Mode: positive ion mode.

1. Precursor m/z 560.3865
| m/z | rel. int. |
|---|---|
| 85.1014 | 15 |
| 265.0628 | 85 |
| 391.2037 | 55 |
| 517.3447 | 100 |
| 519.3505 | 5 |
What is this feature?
Formula only (level 4): C33H54NO4P, [M+H]+. RT = 13.0 min.
Peak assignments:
- 517.3447 C31H50O4P+ (C2H5N lost)
- 391.2037 C22H32O4P+
- 265.0628 C13H14O4P+
- 85.1014 C6H13+

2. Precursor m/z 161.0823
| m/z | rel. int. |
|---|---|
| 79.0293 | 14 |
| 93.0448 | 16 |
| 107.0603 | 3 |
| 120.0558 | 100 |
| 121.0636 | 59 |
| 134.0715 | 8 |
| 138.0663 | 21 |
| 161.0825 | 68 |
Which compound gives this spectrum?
Ion formula C8H9N4+; adduct and structure open. (p = 1.00). RT = 13.0 min.
Peak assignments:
- 161.0825 C8H9N4+ precursor
- 134.0715 C7H8N3+ (HCN lost)
- 121.0636 C6H7N3+•
- 120.0558 C6H6N3+ (C2H3N lost)
- 93.0448 C5H5N2+ (C3H4N2 lost)
- 79.0293 C4H3N2+ (C4H6N2 lost)

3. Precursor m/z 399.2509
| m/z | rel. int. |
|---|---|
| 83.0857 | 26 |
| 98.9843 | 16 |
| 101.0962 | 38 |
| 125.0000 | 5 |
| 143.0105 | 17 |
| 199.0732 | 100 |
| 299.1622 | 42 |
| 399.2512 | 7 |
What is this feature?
[M+H]+, C18H39O7P, O(CCOCCCC)P(=O)(OCCOCCCC)OCCOCCCC, Tri(butoxyethyl)phosphate [level 2]. Belongs to Organic acids and derivatives > Organic phosphoric acids and derivatives. RT = 13.0 min.
Peak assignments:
- 399.2512 C18H40O7P+ precursor
- 299.1622 C12H28O6P+
- 199.0732 C6H16O5P+
- 143.0105 C2H8O5P+
- 125.0000 C2H6O4P+
- 101.0962 C6H13O+
- 98.9843 H4O4P+
- 83.0857 C6H11+

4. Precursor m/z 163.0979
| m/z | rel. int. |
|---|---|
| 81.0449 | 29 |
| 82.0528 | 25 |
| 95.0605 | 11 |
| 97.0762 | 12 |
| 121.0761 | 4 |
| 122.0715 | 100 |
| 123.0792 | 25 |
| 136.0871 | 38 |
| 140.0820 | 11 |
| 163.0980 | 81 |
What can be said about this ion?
Ion formula C8H11N4+; adduct and structure open. (p = 1.00). RT = 13.0 min.
Peak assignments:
- 163.0980 C8H11N4+ precursor
- 136.0871 C7H10N3+ (HCN lost)
- 123.0792 C6H9N3+•
- 122.0715 C6H8N3+ (C2H3N lost)
- 121.0761 C7H9N2+ (CH2N2 lost)
- 97.0762 C5H9N2+ (C3H2N2 lost)
- 95.0605 C5H7N2+ (C3H4N2 lost)
- 81.0449 C4H5N2+ (C4H6N2 lost)

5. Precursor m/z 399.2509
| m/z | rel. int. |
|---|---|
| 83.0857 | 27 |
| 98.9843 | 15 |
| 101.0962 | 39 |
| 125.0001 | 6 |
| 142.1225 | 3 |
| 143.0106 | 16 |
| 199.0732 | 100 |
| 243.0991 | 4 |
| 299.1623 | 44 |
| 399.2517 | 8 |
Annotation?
Putatively Tri(butoxyethyl)phosphate (C18H39O7P, [M+H]+): C(C)CCOCCOP(=O)(OCCOCCCC)OCCOCCCC. Belongs to Organic acids and derivatives > Organic phosphoric acids and derivatives. RT = 12.9 min.
Peak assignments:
- 399.2517 C18H40O7P+ precursor
- 299.1623 C12H28O6P+
- 243.0991 C8H20O6P+
- 199.0732 C6H16O5P+
- 143.0106 C2H8O5P+
- 125.0001 C2H6O4P+
- 101.0962 C6H13O+
- 98.9843 H4O4P+
- 83.0857 C6H11+

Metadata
Source given for the study: environmental samples
Instrument: Q Exactive
Preparation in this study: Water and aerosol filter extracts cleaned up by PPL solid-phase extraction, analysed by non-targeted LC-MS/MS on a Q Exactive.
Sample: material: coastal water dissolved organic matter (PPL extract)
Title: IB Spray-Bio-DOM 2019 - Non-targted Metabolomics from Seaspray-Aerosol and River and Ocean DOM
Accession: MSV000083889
